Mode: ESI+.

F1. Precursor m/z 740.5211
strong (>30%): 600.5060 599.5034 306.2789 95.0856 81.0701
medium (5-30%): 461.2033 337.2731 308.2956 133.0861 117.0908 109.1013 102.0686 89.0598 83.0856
PE 36:4, C41H74NO8P, [M+H]+; phosphatidylethanolamine by its class-specific fragments. Eluted at 6.3 min.
Peak formulas, by exact mass: 81.0701 C6H9+; 83.0856 C6H11+; 95.0856 C7H11+; 109.1013 C8H13+; 117.0908 C6H13O2+; 306.2789 C20H36NO+; 308.2956 C20H38NO+; 337.2731 C21H37O3+; 599.5034 C39H67O4+

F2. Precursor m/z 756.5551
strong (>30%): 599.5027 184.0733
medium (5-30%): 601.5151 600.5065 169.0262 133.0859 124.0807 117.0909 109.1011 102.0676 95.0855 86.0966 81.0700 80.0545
Lipid: PC 34:3 (C42H78NO8P, [M+H]+). Eluted at 6.3 min.
Peak formulas, by exact mass: 81.0700 C6H9+; 86.0966 C5H12N+; 95.0855 C7H11+; 109.1011 C8H13+; 117.0909 C6H13O2+; 169.0262 C4H10O5P+; 184.0733 C5H15NO4P+; 599.5027 C39H67O4+

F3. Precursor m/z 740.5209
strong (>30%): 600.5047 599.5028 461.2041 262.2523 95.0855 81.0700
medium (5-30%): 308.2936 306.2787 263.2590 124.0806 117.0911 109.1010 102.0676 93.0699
Level 3: PE 36:4 | C41H74NO8P | [M+H]+. Eluted at 6.4 min.
Peak formulas, by exact mass: 81.0700 C6H9+; 93.0699 C7H9+; 95.0855 C7H11+; 109.1010 C8H13+; 117.0911 C6H13O2+; 262.2523 C18H32N+; 306.2787 C20H36NO+; 308.2936 C20H38NO+; 599.5028 C39H67O4+

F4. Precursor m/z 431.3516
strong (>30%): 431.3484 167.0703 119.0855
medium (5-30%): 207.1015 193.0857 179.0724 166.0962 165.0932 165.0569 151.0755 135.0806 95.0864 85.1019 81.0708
Ion formula C28H47O3+; adduct and structure open. Eluted at 6.7 min.
Peak formulas, by exact mass: 81.0708 C6H9+; 85.1019 C6H13+; 95.0864 C7H11+; 119.0855 C9H11+; 135.0806 C9H11O+; 151.0755 C9H11O2+; 167.0703 C9H11O3+; 193.0857 C11H13O3+; 207.1015 C12H15O3+; 431.3484 C28H47O3+ precursor
Candidates for C28H46O3 [M+H]+, with the chance of each: CC(=CCC1=C(O)C(C)=C(C)C(=O)C1=O)CCCC(C)CCCC(C)CCCC(C)C 12%; CC1=C(C)C2=C(CCC(C)(CCCC(C)CCCC(C)CCCC(C)C)O2)C(=O)C1=O 3%; Cc1c(O)cc2c(c1C)OC(C)(CCCC(C)CCCC(C)CCCC(C)C)CC2=O 3%; none of these 82%

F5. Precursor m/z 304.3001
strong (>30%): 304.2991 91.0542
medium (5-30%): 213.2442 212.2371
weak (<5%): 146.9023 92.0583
Benzododecinium, CCCCCCCCCCCC[N+](C)(C)Cc1ccccc1 or a close isomer (C21H38N, [M]+). Eluted at 6.9 min.
Peak formulas, by exact mass: 91.0542 C7H7+; 212.2371 C14H30N+; 304.2991 C21H38N+ precursor
Candidates for C21H38N [M]+, with the chance of each: Benzododecinium, CCCCCCCCCCCC[N+](C)(C)Cc1ccccc1 96%; none of these 4%

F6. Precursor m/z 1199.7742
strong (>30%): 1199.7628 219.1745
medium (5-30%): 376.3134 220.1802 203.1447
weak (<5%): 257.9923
Best structure, with high confidence: Antioxidant 1010, CC(C)(C)c1cc(CCC(=O)OCC(COC(=O)CCc2cc(C(C)(C)C)c(O)c(C(C)(C)C)c2)(COC(=O)CCc2cc(C(C)(C)C)c(O)c(C(C)(C)C)c2)COC(=O)CCc2cc(C(C)(C)C)c(O)c(C(C)(C)C)c2)cc(C(C)(C)C)c1O (C73H108O12, [M+Na]+). Eluted at 6.9 min.
Peak formulas, by exact mass: 219.1745 C15H23O+ (*Cc1cc(C(C)(C)C)c(O)c(C(C)(C)C)c1); 1199.7628 C73H108NaO12+ precursor
Candidates for C73H108O12 [M+Na]+, with the chance of each: Antioxidant 1010, CC(C)(C)c1cc(CCC(=O)OCC(COC(=O)CCc2cc(C(C)(C)C)c(O)c(C(C)(C)C)c2)(COC(=O)CCc2cc(C(C)(C)C)c(O)c(C(C)(C)C)c2)COC(=O)CCc2cc(C(C)(C)C)c(O)c(C(C)(C)C)c2)cc(C(C)(C)C)c1O 95%; none of these 5%

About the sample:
Organism: Zea mays with Bacillus subtilis
Instrument: Q-Exactive
Study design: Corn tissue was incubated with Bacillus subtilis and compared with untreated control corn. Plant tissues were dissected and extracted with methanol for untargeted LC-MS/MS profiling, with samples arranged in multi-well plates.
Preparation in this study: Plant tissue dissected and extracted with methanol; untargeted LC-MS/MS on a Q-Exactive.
Extract: methanol
Treatment: Bacillus subtilis inoculation
Material: corn plant tissue
Dataset: Corn-Bacillus Interaction V
Tags: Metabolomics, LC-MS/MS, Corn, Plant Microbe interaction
